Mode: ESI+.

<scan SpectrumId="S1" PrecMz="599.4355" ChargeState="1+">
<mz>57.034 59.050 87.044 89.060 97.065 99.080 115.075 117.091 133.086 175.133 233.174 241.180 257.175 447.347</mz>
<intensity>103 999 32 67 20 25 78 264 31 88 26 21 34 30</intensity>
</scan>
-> C30H62O11, seen as [M+H]+. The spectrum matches PPG (10), O(CC(C)OCC(C)OCC(C)O)C(C)COC(C)COC(C)COC(C)COC(C)COC(C)COC(C)CO (MSI level 2). (Organooxygen compounds). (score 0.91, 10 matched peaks). Retention 5.2 min.
Assigned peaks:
- 233.174 C12H25O4+
- 175.133 C9H19O3+
- 117.091 C6H13O2+
- 115.075 C6H11O2+
- 99.080 C6H11O+
- 59.050 C3H7O+
- 57.034 C3H5O+

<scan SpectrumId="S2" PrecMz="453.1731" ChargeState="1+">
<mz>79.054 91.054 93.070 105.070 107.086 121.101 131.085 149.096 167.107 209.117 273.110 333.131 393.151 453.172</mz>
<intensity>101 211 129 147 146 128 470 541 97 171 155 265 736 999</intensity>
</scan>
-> Ion C20H30NaO10+, likely [M+Na]+ of C20H30O10; structure open. Retention 4.6 min.
Assigned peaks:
- 453.172 C20H30NaO10+ precursor
- 393.151 C18H26NaO8+ loss of C2H4O2
- 333.131 C16H22NaO6+
- 273.110 C14H18NaO4+
- 209.117 C12H17O3+
- 167.107 C10H15O2+
- 149.096 C10H13O+
- 131.085 C10H11+
- 121.101 C9H13+
- 107.086 C8H11+
- 105.070 C8H9+
- 93.070 C7H9+
- 91.054 C7H7+
- 79.054 C6H7+
Ranked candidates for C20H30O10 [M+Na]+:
- CC(=O)OC(C)CC(CC(CC1CC(OC(C)=O)CC(=O)O1)OC(C)=O)OC(C)=O 24%
- CC(=O)OCC1C(COC(C)=O)C(COC(C)=O)C(COC(C)=O)C1COC(C)=O 8%
- not listed 68%

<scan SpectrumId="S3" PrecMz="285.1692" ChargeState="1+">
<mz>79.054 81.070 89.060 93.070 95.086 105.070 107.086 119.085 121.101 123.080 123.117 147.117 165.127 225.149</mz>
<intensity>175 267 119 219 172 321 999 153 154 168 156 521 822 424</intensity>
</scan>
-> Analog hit: FA 12:2;O2 | [M+H]+ | delta +56.0262 | +C3H4O. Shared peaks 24, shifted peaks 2. Likely C15H24O5, observed as [M+H]+. The formula is firmer than the structure. Retention 4.5 min.
Assigned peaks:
- 165.127 C11H17O+
- 147.117 C11H15+
- 123.117 C9H15+
- 123.080 C8H11O+
- 121.101 C9H13+
- 119.085 C9H11+
- 107.086 C8H11+
- 105.070 C8H9+
- 95.086 C7H11+
- 93.070 C7H9+
- 81.070 C6H9+
- 79.054 C6H7+

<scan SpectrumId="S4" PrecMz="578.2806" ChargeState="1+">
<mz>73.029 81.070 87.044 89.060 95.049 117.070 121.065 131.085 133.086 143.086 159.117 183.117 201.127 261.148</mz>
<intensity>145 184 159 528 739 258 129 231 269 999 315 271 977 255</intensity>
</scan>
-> Ion C26H44NO13+, likely [M+NH4]+ of C26H40O13; structure open. Retention 4.7 min.
Assigned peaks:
- 261.148 C16H21O3+
- 201.127 C14H17O+
- 183.117 C14H15+
- 159.117 C12H15+
- 143.086 C11H11+
- 131.085 C10H11+
- 121.065 C8H9O+
- 117.070 C9H9+
- 95.049 C6H7O+
- 89.060 C4H9O2+
- 87.044 C4H7O2+
- 81.070 C6H9+
- 73.029 C3H5O2+

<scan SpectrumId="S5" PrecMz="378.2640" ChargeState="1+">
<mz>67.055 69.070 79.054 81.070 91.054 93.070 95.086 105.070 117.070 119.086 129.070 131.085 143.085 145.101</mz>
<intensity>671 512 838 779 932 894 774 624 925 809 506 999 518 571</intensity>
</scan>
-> Ion formula C22H36NO4+; adduct and structure open. Retention 5.8 min.
Assigned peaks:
- 145.101 C11H13+
- 143.085 C11H11+
- 131.085 C10H11+
- 129.070 C10H9+
- 119.086 C9H11+
- 117.070 C9H9+
- 105.070 C8H9+
- 95.086 C7H11+
- 93.070 C7H9+
- 91.054 C7H7+
- 81.070 C6H9+
- 79.054 C6H7+
- 69.070 C5H9+
- 67.055 C5H7+

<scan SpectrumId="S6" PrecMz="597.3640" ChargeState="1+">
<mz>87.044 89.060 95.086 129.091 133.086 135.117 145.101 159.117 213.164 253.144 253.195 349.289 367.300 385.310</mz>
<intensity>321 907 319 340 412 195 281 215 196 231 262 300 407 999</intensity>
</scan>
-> Ion formula C32H53O10+; adduct and structure open. Retention 4.4 min.
Assigned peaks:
- 385.310 C26H41O2+
- 367.300 C26H39O+
- 253.195 C19H25+
- 253.144 C14H21O4+
- 213.164 C16H21+
- 159.117 C12H15+
- 145.101 C11H13+
- 135.117 C10H15+
- 129.091 C7H13O2+
- 95.086 C7H11+
- 89.060 C4H9O2+
- 87.044 C4H7O2+

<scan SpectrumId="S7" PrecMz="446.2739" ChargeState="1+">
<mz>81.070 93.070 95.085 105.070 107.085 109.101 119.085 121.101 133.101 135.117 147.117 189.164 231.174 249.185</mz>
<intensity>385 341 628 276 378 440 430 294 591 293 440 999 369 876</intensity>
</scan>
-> Ion C22H40NO8+, likely [M+NH4]+ of C22H36O8; structure open. Retention 6.1 min.
Assigned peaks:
- 249.185 C16H25O2+
- 231.174 C16H23O+
- 189.164 C14H21+
- 147.117 C11H15+
- 135.117 C10H15+
- 121.101 C9H13+
- 119.085 C9H11+
- 109.101 C8H13+
- 107.085 C8H11+
- 105.070 C8H9+
- 95.085 C7H11+
- 93.070 C7H9+
- 81.070 C6H9+

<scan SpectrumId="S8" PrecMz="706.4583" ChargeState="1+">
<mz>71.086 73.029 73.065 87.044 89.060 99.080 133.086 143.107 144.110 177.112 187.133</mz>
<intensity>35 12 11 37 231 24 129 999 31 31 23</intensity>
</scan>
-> Ion C32H68NO15+, likely [M+NH4]+ of C32H64O15; structure open. Retention 4.6 min.
Assigned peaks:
- 143.107 C8H15O2+
- 89.060 C4H9O2+
Ranked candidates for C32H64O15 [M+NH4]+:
- CCCCCC(=O)OCCOCCOCCOCCOCCOCCOCCOCCOCCOCCOCCOCCOCCO (in silico) 18%
- not listed 82%

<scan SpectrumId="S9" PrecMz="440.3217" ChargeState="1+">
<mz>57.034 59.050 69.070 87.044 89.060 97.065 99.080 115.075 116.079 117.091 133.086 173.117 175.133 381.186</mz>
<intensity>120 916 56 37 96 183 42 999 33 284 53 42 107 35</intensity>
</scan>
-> Ion C21H46NO8+, likely [M+NH4]+ of C21H42O8; structure open. Retention 4.2 min.
Assigned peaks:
- 175.133 C9H19O3+
- 173.117 C9H17O3+
- 117.091 C6H13O2+
- 115.075 C6H11O2+
- 99.080 C6H11O+
- 97.065 C6H9O+
- 89.060 C4H9O2+
- 69.070 C5H9+
- 59.050 C3H7O+
- 57.034 C3H5O+
Ranked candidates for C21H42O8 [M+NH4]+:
- CC(O)COC(C)COC(C)COC(C)COC(C)COC(C)COCC1CO1 (in silico) 10%
- CC(=O)COC(C)COC(C)COC(C)COC(C)COC(C)COC(C)CO (in silico) 3%
- not listed 87%

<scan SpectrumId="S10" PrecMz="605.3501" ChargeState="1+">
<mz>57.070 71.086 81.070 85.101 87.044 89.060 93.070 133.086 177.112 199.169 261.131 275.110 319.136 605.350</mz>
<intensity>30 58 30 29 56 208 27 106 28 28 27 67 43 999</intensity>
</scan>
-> Ion C28H54NaO12+, likely [M+Na]+ of C28H54O12; structure open. Retention 5.9 min.
Assigned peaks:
- 605.350 C28H54NaO12+ precursor
- 319.136 C12H24NaO8+
- 275.110 C10H20NaO7+
- 261.131 C10H22NaO6+
- 199.169 C12H23O2+
- 177.112 C8H17O4+
- 93.070 C7H9+
- 89.060 C4H9O2+
- 87.044 C4H7O2+
- 85.101 C6H13+
- 81.070 C6H9+
- 71.086 C5H11+
- 57.070 C4H9+
Ranked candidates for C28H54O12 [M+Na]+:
- CCCCCCCCCC(=O)OCCOCCOCCOCCOCCOCCOCCOCCOCC(=O)O 43%
- not listed 57%

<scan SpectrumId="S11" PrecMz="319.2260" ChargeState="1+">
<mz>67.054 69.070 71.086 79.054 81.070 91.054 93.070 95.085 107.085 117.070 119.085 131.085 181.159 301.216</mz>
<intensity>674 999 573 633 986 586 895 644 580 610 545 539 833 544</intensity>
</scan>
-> Ion formula C20H31O3+; adduct and structure open. Retention 5.8 min.
Assigned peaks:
- 301.216 C20H29O2+ loss of H2O
- 181.159 C12H21O+
- 131.085 C10H11+
- 119.085 C9H11+
- 117.070 C9H9+
- 107.085 C8H11+
- 95.085 C7H11+
- 93.070 C7H9+
- 91.054 C7H7+
- 81.070 C6H9+
- 79.054 C6H7+
- 71.086 C5H11+
- 69.070 C5H9+
- 67.054 C5H7+

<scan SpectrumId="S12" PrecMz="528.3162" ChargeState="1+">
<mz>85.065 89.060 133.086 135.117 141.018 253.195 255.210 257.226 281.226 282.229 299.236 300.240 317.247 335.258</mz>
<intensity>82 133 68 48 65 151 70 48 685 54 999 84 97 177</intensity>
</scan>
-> Ion C27H46NO9+, likely [M+NH4]+ of C27H42O9; structure open. Retention 4.3 min.
Assigned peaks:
- 335.258 C21H35O3+
- 317.247 C21H33O2+
- 299.236 C21H31O+
- 281.226 C21H29+
- 257.226 C19H29+
- 255.210 C19H27+
- 253.195 C19H25+
- 141.018 C6H5O4+
- 135.117 C10H15+
- 89.060 C4H9O2+
- 85.065 C5H9O+

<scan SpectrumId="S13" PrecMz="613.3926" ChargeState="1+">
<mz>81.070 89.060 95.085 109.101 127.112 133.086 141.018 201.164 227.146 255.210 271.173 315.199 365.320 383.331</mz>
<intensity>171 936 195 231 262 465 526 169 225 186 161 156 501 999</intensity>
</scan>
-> Ion C33H57O10+, likely [M+H]+ of C33H56O10; structure open. Class: Steroids and steroid derivatives. Retention 5.2 min.
Assigned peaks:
- 383.331 C27H43O+
- 255.210 C19H27+
- 201.164 C15H21+
- 141.018 C6H5O4+
- 127.112 C8H15O+
- 109.101 C8H13+
- 95.085 C7H11+
- 89.060 C4H9O2+
- 81.070 C6H9+

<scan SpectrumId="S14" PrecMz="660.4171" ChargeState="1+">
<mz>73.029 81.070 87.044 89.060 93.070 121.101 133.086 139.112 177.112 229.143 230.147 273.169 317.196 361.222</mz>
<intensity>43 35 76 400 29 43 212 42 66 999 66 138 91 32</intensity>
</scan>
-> Ion C30H62NO14+, likely [M+NH4]+ of C30H58O14; structure open. Retention 4.4 min.
Assigned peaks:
- 317.196 C16H29O6+
- 273.169 C14H25O5+
- 229.143 C12H21O4+
- 177.112 C8H17O4+
- 139.112 C9H15O+
- 121.101 C9H13+
- 89.060 C4H9O2+
- 87.044 C4H7O2+
- 73.029 C3H5O2+
Ranked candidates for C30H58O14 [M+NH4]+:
- O=C(CCCCCCCCC(=O)OCCOCCOCCOCCOCCO)OCCOCCOCCOCCOCCO (in silico) 11%
- O=C(O)CCCCCCCCC(=O)OCCOCCOCCOCCOCCOCCOCCOCCOCCOCCO (in silico) 5%
- not listed 84%

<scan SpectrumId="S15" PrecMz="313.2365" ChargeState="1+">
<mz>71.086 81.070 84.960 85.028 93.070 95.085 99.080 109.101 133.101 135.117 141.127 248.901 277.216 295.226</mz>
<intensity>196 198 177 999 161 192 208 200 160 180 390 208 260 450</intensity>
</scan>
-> Ion formula C18H33O4+; adduct and structure open. Retention 4.8 min.
Assigned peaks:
- 295.226 C18H31O3+ loss of H2O
- 277.216 C18H29O2+ loss of 2 H2O
- 141.127 C9H17O+
- 135.117 C10H15+
- 109.101 C8H13+
- 99.080 C6H11O+
- 95.085 C7H11+
- 93.070 C7H9+
- 85.028 C4H5O2+
- 81.070 C6H9+
- 71.086 C5H11+

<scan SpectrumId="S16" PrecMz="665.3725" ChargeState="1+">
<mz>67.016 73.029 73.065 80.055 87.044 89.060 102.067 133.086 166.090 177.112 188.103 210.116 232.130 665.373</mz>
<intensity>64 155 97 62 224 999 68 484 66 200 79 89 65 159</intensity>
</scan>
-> Ion C30H58NaO14+, likely [M+Na]+ of C30H58O14; structure open. Another ion of the same compound would help confirm this. Retention 4.4 min.
Assigned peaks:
- 665.373 C30H58NaO14+ precursor
- 177.112 C8H17O4+
- 89.060 C4H9O2+
- 87.044 C4H7O2+
- 73.065 C4H9O+
- 73.029 C3H5O2+
- 67.016 C2H4NaO+

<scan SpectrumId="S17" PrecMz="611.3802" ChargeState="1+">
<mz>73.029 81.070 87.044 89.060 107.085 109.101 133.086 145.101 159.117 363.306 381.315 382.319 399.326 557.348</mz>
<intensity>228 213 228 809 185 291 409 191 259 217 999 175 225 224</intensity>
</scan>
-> Ion formula C33H55O10+; adduct and structure open. Retention 4.6 min.
Assigned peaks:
- 557.348 C33H49O7+ loss of 3 H2O
- 399.326 C27H43O2+
- 381.315 C27H41O+
- 159.117 C12H15+
- 145.101 C11H13+
- 109.101 C8H13+
- 107.085 C8H11+
- 89.060 C4H9O2+
- 87.044 C4H7O2+
- 81.070 C6H9+
- 73.029 C3H5O2+

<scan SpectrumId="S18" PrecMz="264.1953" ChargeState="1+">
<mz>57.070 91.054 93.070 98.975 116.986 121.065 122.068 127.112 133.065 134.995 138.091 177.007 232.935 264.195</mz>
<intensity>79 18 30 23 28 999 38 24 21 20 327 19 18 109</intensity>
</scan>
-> [M+H]+ of C16H25NO2; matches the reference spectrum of CCCCCCCC(=O)NCCc1ccc(O)cc1. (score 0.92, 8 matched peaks). Retention 5.0 min.
Assigned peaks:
- 264.195 C16H26NO2+ precursor
- 138.091 C8H12NO+
- 127.112 C8H15O+
- 121.065 C8H9O+
- 93.070 C7H9+
- 91.054 C7H7+ benzyl/tropylium
- 57.070 C4H9+ from *CCCC

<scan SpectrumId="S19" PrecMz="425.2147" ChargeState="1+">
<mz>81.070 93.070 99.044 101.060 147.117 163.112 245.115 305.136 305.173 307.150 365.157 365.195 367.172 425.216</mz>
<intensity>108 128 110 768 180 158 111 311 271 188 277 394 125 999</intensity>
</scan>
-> Ion C20H34NaO8+, likely [M+Na]+ of C20H34O8; structure open. Retention 4.7 min.
Assigned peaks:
- 425.216 C20H34NaO8+ precursor
- 367.172 C17H28NaO7+ loss of C3H6O
- 365.195 C20H29O6+ loss of H5NaO2
- 365.157 C17H26NaO7+ loss of C3H8O
- 307.150 C15H24NaO5+
- 305.173 C16H26NaO4+
- 305.136 C15H22NaO5+
- 245.115 C13H18NaO3+
- 163.112 C11H15O+
- 147.117 C11H15+
- 101.060 C5H9O2+
- 99.044 C5H7O2+
- 93.070 C7H9+
- 81.070 C6H9+

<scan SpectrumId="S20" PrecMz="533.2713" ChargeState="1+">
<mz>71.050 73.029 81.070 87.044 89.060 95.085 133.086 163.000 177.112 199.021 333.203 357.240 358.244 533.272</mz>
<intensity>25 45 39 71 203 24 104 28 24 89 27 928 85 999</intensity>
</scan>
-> Ion C27H42NaO9+, likely [M+Na]+ of C27H42O9; structure open. Retention 4.3 min.
Assigned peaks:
- 533.272 C27H42NaO9+ precursor
- 357.240 C21H34NaO3+
- 199.021 C6H8NaO6+
- 89.060 C4H9O2+
- 87.044 C4H7O2+
- 81.070 C6H9+
- 73.029 C3H5O2+

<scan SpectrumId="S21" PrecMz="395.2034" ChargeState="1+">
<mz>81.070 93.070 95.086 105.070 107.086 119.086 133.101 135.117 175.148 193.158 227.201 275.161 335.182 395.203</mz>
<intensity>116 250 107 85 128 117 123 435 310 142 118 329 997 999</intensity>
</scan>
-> Ion C19H32NaO7+, likely [M+Na]+ of C19H32O7; structure open. Retention 5.4 min.
Assigned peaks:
- 395.203 C19H32NaO7+ precursor
- 335.182 C17H28NaO5+ loss of C2H4O2
- 275.161 C15H24NaO3+
- 227.201 C14H27O2+
- 193.158 C13H21O+
- 175.148 C13H19+
- 135.117 C10H15+
- 119.086 C9H11+
- 107.086 C8H11+
- 105.070 C8H9+
- 95.086 C7H11+
- 93.070 C7H9+
- 81.070 C6H9+

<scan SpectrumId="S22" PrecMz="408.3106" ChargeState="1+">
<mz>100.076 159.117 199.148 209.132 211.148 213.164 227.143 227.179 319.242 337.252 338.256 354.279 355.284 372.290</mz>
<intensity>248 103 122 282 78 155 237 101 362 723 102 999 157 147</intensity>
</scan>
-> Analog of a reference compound (CC(CCC(=O)OCCN)C1CCC2C3C(O)CC4CC(O)CCC4(C)C3CC(O)C12C); mass difference -44.0262, -C2H4O. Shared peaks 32, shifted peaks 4. Ion C24H42NO4+, neutral C24H41NO4. The link is tentative. Retention 4.5 min.
Assigned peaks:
- 372.290 C24H38NO2+ loss of 2 H2O
- 354.279 C24H36NO+ loss of 3 H2O
- 337.252 C24H33O+ loss of H9NO3
- 319.242 C24H31+ loss of H11NO4
- 213.164 C16H21+
- 211.148 C16H19+
- 209.132 C16H17+
- 199.148 C15H19+
- 159.117 C12H15+
- 100.076 C5H10NO+

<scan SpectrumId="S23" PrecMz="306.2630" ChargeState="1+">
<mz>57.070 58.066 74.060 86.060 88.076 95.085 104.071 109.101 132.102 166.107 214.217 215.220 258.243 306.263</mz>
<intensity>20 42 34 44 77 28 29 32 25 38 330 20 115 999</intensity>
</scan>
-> Tentative composition C16H36NO4+. Retention 4.7 min.
Assigned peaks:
- 306.263 C16H36NO4+ precursor
- 258.243 C15H32NO2+ loss of CH4O2
- 214.217 C13H28NO+ loss of C3H8O3
- 166.107 C6H16NO4+
- 132.102 C6H14NO2+
- 109.101 C8H13+
- 104.071 C4H10NO2+
- 95.085 C7H11+
- 88.076 C4H10NO+
- 86.060 C4H8NO+
- 74.060 C3H8NO+
- 58.066 C3H8N+
- 57.070 C4H9+

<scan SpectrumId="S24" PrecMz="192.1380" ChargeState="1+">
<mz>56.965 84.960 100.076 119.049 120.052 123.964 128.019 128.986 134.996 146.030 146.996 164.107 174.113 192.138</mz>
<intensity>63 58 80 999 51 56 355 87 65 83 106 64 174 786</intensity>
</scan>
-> Ion formula C12H18NO+; adduct and structure open. Class: Benzene and substituted derivatives. Retention 4.4 min.
Assigned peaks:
- 192.138 C12H18NO+ precursor
- 164.107 C10H14NO+ loss of C2H4
- 119.049 C8H7O+ loss of C4H11N
- 100.076 C5H10NO+ loss of C7H8

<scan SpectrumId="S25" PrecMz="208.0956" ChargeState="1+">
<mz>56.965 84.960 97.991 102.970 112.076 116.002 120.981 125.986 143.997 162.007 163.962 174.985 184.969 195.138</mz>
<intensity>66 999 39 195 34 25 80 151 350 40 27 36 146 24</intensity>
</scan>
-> No confident match or formula. Retention 5.0 min.

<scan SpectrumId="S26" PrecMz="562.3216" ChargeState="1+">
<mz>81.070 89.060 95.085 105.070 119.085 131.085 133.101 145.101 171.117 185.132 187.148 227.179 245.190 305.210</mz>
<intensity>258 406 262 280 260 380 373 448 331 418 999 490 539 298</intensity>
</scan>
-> Ion C27H48NO11+, likely [M+NH4]+ of C27H44O11; structure open. Retention 5.6 min.
Assigned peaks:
- 305.210 C19H29O3+
- 245.190 C17H25O+
- 227.179 C17H23+
- 187.148 C14H19+
- 185.132 C14H17+
- 171.117 C13H15+
- 145.101 C11H13+
- 131.085 C10H11+
- 119.085 C9H11+
- 105.070 C8H9+
- 95.085 C7H11+
- 89.060 C4H9O2+
- 81.070 C6H9+

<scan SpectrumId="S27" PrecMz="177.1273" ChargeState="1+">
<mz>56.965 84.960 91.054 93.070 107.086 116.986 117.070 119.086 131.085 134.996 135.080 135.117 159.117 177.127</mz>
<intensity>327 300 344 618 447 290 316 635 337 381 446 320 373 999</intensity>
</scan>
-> Ion formula C12H17O+; adduct and structure open. Retention 4.8 min.
Assigned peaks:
- 177.127 C12H17O+ precursor
- 159.117 C12H15+ loss of H2O
- 135.117 C10H15+ loss of C2H2O
- 135.080 C9H11O+ loss of C3H6
- 131.085 C10H11+ loss of C2H6O
- 119.086 C9H11+ loss of C3H6O
- 117.070 C9H9+ loss of C3H8O
- 107.086 C8H11+ loss of C4H6O
- 93.070 C7H9+ loss of C5H8O
- 91.054 C7H7+ loss of C5H10O

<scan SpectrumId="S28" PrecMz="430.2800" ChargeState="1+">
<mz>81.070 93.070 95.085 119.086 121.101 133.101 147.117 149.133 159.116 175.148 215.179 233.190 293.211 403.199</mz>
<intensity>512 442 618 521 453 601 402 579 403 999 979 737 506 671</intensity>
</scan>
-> Ion C22H40NO7+, likely [M+NH4]+ of C22H36O7; structure open. Retention 5.8 min.
Assigned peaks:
- 293.211 C18H29O3+
- 233.190 C16H25O+
- 215.179 C16H23+
- 175.148 C13H19+
- 159.116 C12H15+
- 149.133 C11H17+
- 147.117 C11H15+
- 121.101 C9H13+
- 119.086 C9H11+
- 95.085 C7H11+
- 93.070 C7H9+
- 81.070 C6H9+

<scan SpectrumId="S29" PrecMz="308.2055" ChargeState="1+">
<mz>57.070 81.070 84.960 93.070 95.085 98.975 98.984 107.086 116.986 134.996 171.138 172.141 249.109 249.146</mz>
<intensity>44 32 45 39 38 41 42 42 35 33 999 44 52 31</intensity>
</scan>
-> Ion C14H30NO6+, likely [M+NH4]+ of C14H26O6; structure open. Retention 5.1 min.
Assigned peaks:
- 171.138 C10H19O2+
- 107.086 C8H11+
- 57.070 C4H9+
Ranked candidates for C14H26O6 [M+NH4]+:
- 2-[2-(2-octanoyloxyethoxy)ethoxy]acetic acid, CCCCCCCC(=O)OCCOCCOCC(=O)O 49%
- not listed 51%

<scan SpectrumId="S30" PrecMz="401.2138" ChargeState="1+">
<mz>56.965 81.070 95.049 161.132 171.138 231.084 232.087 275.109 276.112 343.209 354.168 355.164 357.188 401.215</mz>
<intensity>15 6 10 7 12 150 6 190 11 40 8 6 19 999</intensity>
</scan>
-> Ion C18H34NaO8+, likely [M+Na]+ of C18H34O8; structure open. Class: Carboxylic acids and derivatives. Retention 5.1 min.
Assigned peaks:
- 401.215 C18H34NaO8+ precursor
- 357.188 C16H30NaO7+ loss of C2H4O
- 343.209 C16H32NaO6+ loss of C2H2O2
- 275.109 C10H20NaO7+
- 231.084 C8H16NaO6+
- 171.138 C10H19O2+
- 95.049 C6H7O+
Ranked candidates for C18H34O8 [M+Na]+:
- CCCCCCCC(=O)OCCOCCOCCOCCOCC(=O)O 48%
- CCCCC(CC)C(=O)OCCOCCOCCOCCOCC(=O)O 25%
- not listed 27%

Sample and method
Species: Homo sapiens
Acquired on: Q Exactive
Study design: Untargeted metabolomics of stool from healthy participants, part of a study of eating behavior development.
Method: C18 RP-UHPLC, Q Exactive, positive mode
Clinical group: healthy
Material: stool
Extract: ethanol-water (9:1)
Project: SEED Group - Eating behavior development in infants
